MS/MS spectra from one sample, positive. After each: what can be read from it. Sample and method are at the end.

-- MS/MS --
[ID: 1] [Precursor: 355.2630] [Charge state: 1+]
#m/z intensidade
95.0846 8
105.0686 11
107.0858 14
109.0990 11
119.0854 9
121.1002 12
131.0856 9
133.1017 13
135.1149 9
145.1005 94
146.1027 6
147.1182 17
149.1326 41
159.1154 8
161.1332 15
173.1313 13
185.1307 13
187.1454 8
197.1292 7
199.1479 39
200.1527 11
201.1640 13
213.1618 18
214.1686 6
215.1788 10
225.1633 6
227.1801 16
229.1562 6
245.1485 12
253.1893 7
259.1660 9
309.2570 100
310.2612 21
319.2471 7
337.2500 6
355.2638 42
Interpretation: Ion formula C24H35O2+; adduct and structure open. Possibly formed in the source. Estimated probability 1.00. Eluted at 5.7 min.
Peak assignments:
95.0846: C7H11+
105.0686: C8H9+
107.0858: C8H11+
119.0854: C9H11+
121.1002: C9H13+
131.0856: C10H11+
145.1005: C11H13+
149.1326: C11H17+
159.1154: C12H15+
173.1313: C13H17+
199.1479: C15H19+
201.1640: C15H21+
215.1788: C16H23+
225.1633: C17H21+
309.2570: C23H33+ loss of CH2O2
337.2500: C24H33O+ loss of H2O
355.2638: C24H35O2+ precursor

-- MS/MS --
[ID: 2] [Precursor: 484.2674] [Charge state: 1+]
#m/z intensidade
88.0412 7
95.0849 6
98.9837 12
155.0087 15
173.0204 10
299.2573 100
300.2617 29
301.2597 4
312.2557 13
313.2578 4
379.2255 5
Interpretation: Ion formula C21H43NO9P+; adduct and structure open. Class: Glycerophospholipids. Estimated probability 1.00. Eluted at 6.0 min.
Peak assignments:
95.0849: C7H11+
98.9837: H4O4P+
173.0204: C3H10O6P+
299.2573: C18H35O3+

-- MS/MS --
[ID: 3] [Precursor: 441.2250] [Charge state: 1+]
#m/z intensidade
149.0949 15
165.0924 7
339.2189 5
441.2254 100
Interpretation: Best structure, with high confidence: COCC(Cc1ccc(OC)c(OC)c1)C(COC)Cc1ccc(OC)c(OC)c1 (C24H34O6, [M+Na]+). Estimated probability 0.95. Eluted at 6.9 min.
Peak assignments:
149.0949: C10H13O+
441.2254: C24H34NaO6+ precursor
Candidates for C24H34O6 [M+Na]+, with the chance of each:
0.95 COCC(Cc1ccc(OC)c(OC)c1)C(COC)Cc1ccc(OC)c(OC)c1
0.05 something else

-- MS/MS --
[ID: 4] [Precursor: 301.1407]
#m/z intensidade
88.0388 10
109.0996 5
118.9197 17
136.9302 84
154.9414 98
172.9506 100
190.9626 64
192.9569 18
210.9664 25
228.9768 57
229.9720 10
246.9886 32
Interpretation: Not annotated. Eluted at 7.0 min.

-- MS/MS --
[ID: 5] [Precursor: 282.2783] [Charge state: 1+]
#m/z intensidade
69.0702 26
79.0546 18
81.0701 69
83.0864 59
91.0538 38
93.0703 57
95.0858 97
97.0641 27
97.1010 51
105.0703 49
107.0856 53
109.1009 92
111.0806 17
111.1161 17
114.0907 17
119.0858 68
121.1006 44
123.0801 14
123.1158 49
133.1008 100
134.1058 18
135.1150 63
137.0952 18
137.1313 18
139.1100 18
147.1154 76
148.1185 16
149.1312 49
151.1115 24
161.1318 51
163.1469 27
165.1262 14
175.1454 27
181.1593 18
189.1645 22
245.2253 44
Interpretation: Ion formula C18H36NO+; adduct and structure open. Estimated probability 0.95. Eluted at 8.1 min.
Peak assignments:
69.0702: C5H9+
79.0546: C6H7+
81.0701: C6H9+
91.0538: C7H7+
93.0703: C7H9+
95.0858: C7H11+
97.0641: C6H9O+
97.1010: C7H13+
105.0703: C8H9+
107.0856: C8H11+
109.1009: C8H13+
111.0806: C7H11O+
111.1161: C8H15+
114.0907: C6H12NO+
119.0858: C9H11+
121.1006: C9H13+
123.0801: C8H11O+
123.1158: C9H15+
133.1008: C10H13+
137.0952: C9H13O+
137.1313: C10H17+
147.1154: C11H15+
149.1312: C11H17+
151.1115: C10H15O+

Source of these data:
Organism: Mus musculus
MS platform: impact
Sample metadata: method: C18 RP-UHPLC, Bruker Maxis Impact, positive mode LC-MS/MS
Tags: GNPS, Metabolomics, mus musculus
